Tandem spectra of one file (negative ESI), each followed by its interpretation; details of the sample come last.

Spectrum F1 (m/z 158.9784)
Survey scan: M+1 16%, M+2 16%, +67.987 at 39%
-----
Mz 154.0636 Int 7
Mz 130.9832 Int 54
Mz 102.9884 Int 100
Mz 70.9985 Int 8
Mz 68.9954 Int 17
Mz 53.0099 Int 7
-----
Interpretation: Unknown. RT = 8.0 min Energy setting: 35.

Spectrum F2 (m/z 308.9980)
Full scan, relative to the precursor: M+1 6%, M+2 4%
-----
Mz 249.1770 Int 5
Mz 224.9957 Int 29 [C6H3F5NaO2- (loss of CH2F2O2)]
Mz 222.1154 Int 5
Mz 204.9890 Int 100
Mz 154.9923 Int 11
Mz 104.9533 Int 15
Mz 61.9879 Int 5
Mz 54.0620 Int 4
-----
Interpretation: Likely formula C6H5F7O2 ([M-H+HCOONa]-, ion C7H5F7NaO4-). This ion alone may not settle the call. Confidence 0.91. RT = 8.1 min Energy setting: 35.

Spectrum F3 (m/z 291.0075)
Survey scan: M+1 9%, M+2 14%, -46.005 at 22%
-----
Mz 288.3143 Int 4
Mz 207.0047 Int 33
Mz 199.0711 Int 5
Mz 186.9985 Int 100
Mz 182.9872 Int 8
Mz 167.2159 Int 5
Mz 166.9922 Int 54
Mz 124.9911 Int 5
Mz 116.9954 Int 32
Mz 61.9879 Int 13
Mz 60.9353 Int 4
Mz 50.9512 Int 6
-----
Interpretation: Unassigned. RT = 8.2 min Energy setting: 35.

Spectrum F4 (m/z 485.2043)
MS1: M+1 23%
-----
Mz 485.2043 Int 100 [C24H29N4O7- (precursor)]
Mz 471.9934 Int 12
Mz 448.1720 Int 10
Mz 417.1808 Int 12
Mz 349.1880 Int 85 [C17H25N4O4-]
Mz 331.1787 Int 13 [C19H25NO4-•]
Mz 305.1617 Int 15 [C15H21N4O3-]
Mz 266.1512 Int 36 [C13H20N3O3-]
Mz 192.0663 Int 23 [C10H10NO3-]
Mz 174.0562 Int 14 [C10H8NO2-]
Mz 162.1012 Int 10
Mz 129.9752 Int 19
Mz 87.0748 Int 10
Mz 61.9879 Int 18
-----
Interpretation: The ion is C24H29N4O7-. Class: Benzene and substituted derivatives. Confidence 0.98. RT = 8.2 min Energy setting: 35.

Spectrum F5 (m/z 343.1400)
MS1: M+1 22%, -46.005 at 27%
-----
Mz 297.1342 Int 78 [C15H21O6- (loss of CH2O2)]
Mz 232.7471 Int 22
Mz 226.8904 Int 18
Mz 190.9983 Int 17
Mz 163.9286 Int 18
Mz 163.0609 Int 100 [C6H11O5-]
Mz 101.0239 Int 63 [C4H5O3-]
Mz 95.1268 Int 15
Mz 82.0018 Int 18
Mz 73.0289 Int 20 [C3H5O2-]
Mz 71.0133 Int 22 [C3H3O2-]
Mz 61.9879 Int 72
Mz 59.0135 Int 20 [C2H3O2-]
-----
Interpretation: The ion is C16H23O8-. Confidence 1.00. RT = 8.2 min Energy setting: 35.

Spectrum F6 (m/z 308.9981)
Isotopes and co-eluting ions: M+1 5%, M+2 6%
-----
Mz 248.9785 Int 4
Mz 224.9952 Int 35 [C6H3F5NaO2- (loss of CH2F2O2)]
Mz 204.9891 Int 100
Mz 189.9488 Int 3
Mz 154.9921 Int 9
Mz 104.9534 Int 11
Mz 93.9444 Int 3
Mz 61.9881 Int 14
-----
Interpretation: The ion is C7H5F7NaO4-. This ion alone may not settle the call. Confidence 0.97. RT = 8.2 min Energy setting: 35.

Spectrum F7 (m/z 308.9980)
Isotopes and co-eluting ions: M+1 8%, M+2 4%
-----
Mz 245.0017 Int 7 [C6H4F6NaO2- (loss of CHFO2)]
Mz 224.9953 Int 39 [C6H3F5NaO2- (loss of CH2F2O2)]
Mz 204.9891 Int 100
Mz 154.9920 Int 8
Mz 154.8569 Int 2
Mz 139.8418 Int 2
Mz 116.9948 Int 3
Mz 104.9534 Int 9
Mz 61.9880 Int 16
-----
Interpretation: The ion is C7H5F7NaO4-. This ion alone may not settle the call. Confidence 0.98. RT = 8.3 min Energy setting: 35.

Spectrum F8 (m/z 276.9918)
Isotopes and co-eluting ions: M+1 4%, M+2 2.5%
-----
Mz 271.2122 Int 3
Mz 232.8946 Int 4
Mz 212.9956 Int 12 [C5H3F5NaO2- (loss of CHFO2)]
Mz 209.0789 Int 11
Mz 192.9891 Int 100 [C5H2F4NaO2- (loss of CH2F2O2)]
Mz 170.9872 Int 3
Mz 121.8632 Int 4
Mz 66.9064 Int 3
Mz 61.9879 Int 7
Mz 52.0689 Int 4
-----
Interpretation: Likely formula C5H4F6O2 ([M-H+HCOONa]-, ion C6H4F6NaO4-). This ion alone may not settle the call. Confidence 0.90. RT = 8.3 min Energy setting: 35.

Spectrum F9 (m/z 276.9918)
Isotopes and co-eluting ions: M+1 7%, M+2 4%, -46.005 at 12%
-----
Mz 216.9888 Int 3
Mz 212.9956 Int 25 [C5H3F5NaO2- (loss of CHFO2)]
Mz 209.0789 Int 12
Mz 192.9891 Int 100 [C5H2F4NaO2- (loss of CH2F2O2)]
Mz 66.0321 Int 3
Mz 61.9879 Int 6
-----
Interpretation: The ion is C6H4F6NaO4-. This ion alone may not settle the call. Confidence 0.96. RT = 8.4 min Energy setting: 35.

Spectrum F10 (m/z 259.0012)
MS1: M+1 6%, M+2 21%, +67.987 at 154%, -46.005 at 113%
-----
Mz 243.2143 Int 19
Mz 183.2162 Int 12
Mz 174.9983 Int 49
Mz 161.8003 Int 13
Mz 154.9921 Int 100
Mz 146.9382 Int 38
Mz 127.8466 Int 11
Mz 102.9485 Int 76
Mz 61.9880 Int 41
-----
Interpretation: No annotation. RT = 8.5 min Energy setting: 35.

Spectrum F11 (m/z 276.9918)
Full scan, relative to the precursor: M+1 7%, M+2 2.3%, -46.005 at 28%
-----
Mz 212.9957 Int 20 [C5H3F5NaO2- (loss of CHFO2)]
Mz 192.9891 Int 100 [C5H2F4NaO2- (loss of CH2F2O2)]
Mz 124.9587 Int 3
Mz 118.0845 Int 3
Mz 61.9879 Int 7
Mz 53.9956 Int 3
Mz 51.9273 Int 4
-----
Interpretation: The ion is C6H4F6NaO4-. This ion alone may not settle the call. Confidence 0.95. RT = 8.5 min Energy setting: 35.

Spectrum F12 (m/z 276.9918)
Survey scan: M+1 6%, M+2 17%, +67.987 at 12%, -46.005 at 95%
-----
Mz 232.8907 Int 5
Mz 228.7628 Int 5
Mz 216.9902 Int 6 [C4H3F5NaO3- (loss of C2HFO)]
Mz 212.9958 Int 7 [C5H3F5NaO2- (loss of CHFO2)]
Mz 192.9891 Int 100 [C5H2F4NaO2- (loss of CH2F2O2)]
Mz 183.1469 Int 5
Mz 142.0414 Int 6
Mz 100.9496 Int 5
Mz 83.0400 Int 4
Mz 78.0908 Int 5
Mz 70.9299 Int 5
Mz 61.9879 Int 10
Mz 59.0025 Int 4
Mz 53.9476 Int 5
-----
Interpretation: The ion is C6H4F6NaO4-. This ion alone may not settle the call. Confidence 0.93. RT = 8.7 min Energy setting: 35.

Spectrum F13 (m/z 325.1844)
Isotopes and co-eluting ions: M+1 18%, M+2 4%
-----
Mz 325.1840 Int 100 [C18H29O3S- (precursor)]
Mz 304.9831 Int 3
Mz 284.9779 Int 2
Mz 279.8565 Int 2
Mz 264.9897 Int 2
Mz 244.9833 Int 5
Mz 240.9898 Int 4
Mz 220.9837 Int 5
Mz 218.9887 Int 4
Mz 216.9888 Int 3
Mz 197.0273 Int 3 [C9H9O3S-]
Mz 195.2410 Int 2
Mz 192.9884 Int 3
Mz 184.0197 Int 4
Mz 183.0118 Int 42 [C8H7O3S-]
Mz 170.9869 Int 3
Mz 154.9919 Int 5
Mz 145.0081 Int 2
Mz 142.9922 Int 3
Mz 134.0435 Int 2
Mz 121.9434 Int 6
Mz 112.9850 Int 5
Mz 101.9517 Int 2
Mz 94.9945 Int 2
Mz 92.9952 Int 2
Mz 68.9952 Int 5
Mz 61.9878 Int 7
-----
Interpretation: The ion is C18H29O3S-. Class: Benzene and substituted derivatives. Confidence 0.97. RT = 9.0 min Energy setting: 35.

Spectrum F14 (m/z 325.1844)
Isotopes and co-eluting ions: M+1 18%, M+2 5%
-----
Mz 325.1841 Int 100 [C18H29O3S- (precursor)]
Mz 304.9829 Int 4
Mz 283.7760 Int 1
Mz 279.8549 Int 1
Mz 264.9901 Int 5
Mz 244.9840 Int 4
Mz 234.1320 Int 1
Mz 230.2339 Int 1
Mz 230.0987 Int 2
Mz 223.7666 Int 1
Mz 220.9839 Int 3
Mz 219.7706 Int 2
Mz 216.9892 Int 4
Mz 195.9795 Int 2
Mz 192.9887 Int 2
Mz 184.0194 Int 6 [C8H8O3S-•]
Mz 183.0118 Int 43 [C8H7O3S-]
Mz 180.9883 Int 2
Mz 179.9951 Int 2
Mz 178.9923 Int 3
Mz 170.9870 Int 2
Mz 170.0039 Int 2
Mz 154.9920 Int 3
Mz 142.9921 Int 3
Mz 121.9434 Int 4
Mz 112.9852 Int 3
Mz 92.9950 Int 3
Mz 91.8630 Int 1
Mz 68.9954 Int 2
Mz 61.9880 Int 6
-----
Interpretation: The ion is C18H29O3S-. Confidence 0.95. RT = 9.0 min Energy setting: 35.

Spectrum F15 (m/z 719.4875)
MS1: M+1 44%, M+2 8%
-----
Mz 719.4858 Int 46 [C38H72O10P- (precursor)]
Mz 465.2602 Int 2
Mz 255.2328 Int 39 [C16H31O2-]
Mz 254.2201 Int 3
Mz 253.2170 Int 100 [C16H29O2-]
Mz 174.9556 Int 4
Mz 171.0058 Int 2
Mz 152.9956 Int 9 [C3H6O5P-]
Mz 149.9989 Int 2
Mz 78.9585 Int 2
Mz 61.9879 Int 3
-----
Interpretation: Lipid: PG 16:0_16:1 (C38H73O10P, [M-H]-). RT = 9.1 min Energy setting: 35.

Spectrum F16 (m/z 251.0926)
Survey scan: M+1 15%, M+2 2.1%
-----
Mz 251.0932 Int 79 [C13H15O5- (precursor)]
Mz 242.9464 Int 5
Mz 223.0973 Int 100 [C12H15O4- (loss of CO)]
Mz 207.1025 Int 7 [C12H15O3- (loss of CO2)]
Mz 205.0866 Int 9 [C12H13O3- (loss of CH2O2)]
Mz 195.1018 Int 7 [C11H15O3- (loss of C2O2)]
Mz 179.1073 Int 51 [C11H15O2- (loss of C2O3)]
Mz 177.0914 Int 12 [C11H13O2- (loss of C2H2O3)]
Mz 174.8518 Int 5
Mz 149.0970 Int 9 [C10H13O-]
Mz 122.0370 Int 6
Mz 120.9598 Int 42
Mz 84.9675 Int 4
Mz 79.9570 Int 28
Mz 76.9700 Int 23
-----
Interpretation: The ion is C13H15O5-. Confidence 0.98. RT = 9.1 min Energy setting: 35.

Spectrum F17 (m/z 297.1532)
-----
Mz 297.1527 Int 100 [C16H25O3S- (precursor)]
Mz 226.9953 Int 4
Mz 184.0195 Int 8 [C8H8O3S-•]
Mz 183.0118 Int 56 [C8H7O3S-]
Mz 162.9984 Int 16
Mz 160.9758 Int 4
Mz 142.9919 Int 2
Mz 132.9808 Int 2
Mz 115.1271 Int 2
Mz 112.9850 Int 9
Mz 102.9564 Int 3
Mz 92.9953 Int 4
Mz 92.9275 Int 9
Mz 84.9121 Int 2
Mz 68.9955 Int 15
-----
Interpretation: Likely formula C16H26O3S ([M-H]-, ion C16H25O3S-). Confidence 0.93. RT = 9.1 min Energy setting: 35.

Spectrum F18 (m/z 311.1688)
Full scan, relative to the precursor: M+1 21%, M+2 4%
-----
Mz 311.1684 Int 100 [C17H27O3S- (precursor)]
Mz 270.9821 Int 1
Mz 239.0754 Int 1
Mz 235.8416 Int 1
Mz 204.9892 Int 1
Mz 197.0278 Int 2
Mz 194.9886 Int 1
Mz 184.0205 Int 5 [C8H8O3S-•]
Mz 183.0118 Int 51 [C8H7O3S-]
Mz 175.9684 Int 2
Mz 175.9599 Int 1
Mz 174.9558 Int 21
Mz 170.0041 Int 1
Mz 146.9607 Int 16
Mz 130.9924 Int 1
Mz 118.9658 Int 2
Mz 112.9853 Int 2
Mz 92.9954 Int 1
Mz 68.9953 Int 2
Mz 61.9880 Int 4
-----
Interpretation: Likely formula C17H28O3S ([M-H]-, ion C17H27O3S-). Confidence 0.98. RT = 9.1 min Energy setting: 35.
Ranked candidates for C17H28O3S [M-H]-: 4-undecan-3-ylbenzenesulfonic acid, CCCCCCCCC(CC)c1ccc(S(=O)(=O)O)cc1 12%; 4-undecan-6-ylbenzenesulfonic acid, CCCCCC(CCCCC)c1ccc(S(=O)(=O)O)cc1 11%; 4-undecan-2-ylbenzenesulfonic acid, CCCCCCCCCC(C)c1ccc(S(=O)(=O)O)cc1 6%; C11-LAS, CCCCCCC(CCCC)c1ccc(S(=O)(=O)O)cc1 5%; something else 66%

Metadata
Organism: Vibrio cholerae
Mass spectrometer: Thermo Fusion Orbitrap
Study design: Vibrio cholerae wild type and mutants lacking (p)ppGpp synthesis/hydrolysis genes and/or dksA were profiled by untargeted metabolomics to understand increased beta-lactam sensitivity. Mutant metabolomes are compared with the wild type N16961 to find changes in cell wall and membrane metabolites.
Method: rp neg
Material: bacterial cells
Strain: N16961 background
Run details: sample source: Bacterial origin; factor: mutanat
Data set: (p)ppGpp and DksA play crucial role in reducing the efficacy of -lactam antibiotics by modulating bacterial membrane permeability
